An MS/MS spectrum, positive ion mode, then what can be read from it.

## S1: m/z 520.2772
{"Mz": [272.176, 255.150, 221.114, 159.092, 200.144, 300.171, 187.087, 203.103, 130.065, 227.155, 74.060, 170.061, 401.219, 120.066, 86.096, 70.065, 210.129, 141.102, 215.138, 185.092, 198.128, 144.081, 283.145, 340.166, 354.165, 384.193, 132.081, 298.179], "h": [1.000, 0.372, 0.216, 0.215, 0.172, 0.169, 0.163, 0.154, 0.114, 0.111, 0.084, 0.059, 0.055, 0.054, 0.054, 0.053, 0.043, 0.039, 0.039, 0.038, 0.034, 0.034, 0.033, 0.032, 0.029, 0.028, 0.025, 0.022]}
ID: C25H38N5O7+; most likely C25H37N5O7 as [M+H]+. No structure assigned. Likely class: Polypeptides. Estimated probability 1.00. RT = 227 s.
Annotated peaks: 70.065: C4H8N+; 74.060: C3H8NO+; 86.096: C5H12N+; 120.066: C4H10NO3+; 130.065: C9H8N+; 159.092: C10H11N2+; 170.061: C11H8NO+; 187.087: C11H11N2O+; 200.144: C14H18N+; 203.103: C8H15N2O4+; 221.114: C8H17N2O5+; 227.155: C15H19N2+; 255.150: C16H19N2O+; 272.176: C16H22N3O+; 300.171: C17H22N3O2+; 401.219: C21H29N4O4+

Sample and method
Organism: Burkholderia
Mass spectrometer: Orbitrap ID-X
Medium: M20
Extract: butanol
Method: Orbitrap ID-X LC-MS/MS
Study: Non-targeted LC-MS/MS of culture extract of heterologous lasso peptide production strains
Keywords: Lasso Peptides, Heterologous Production, Natural Products
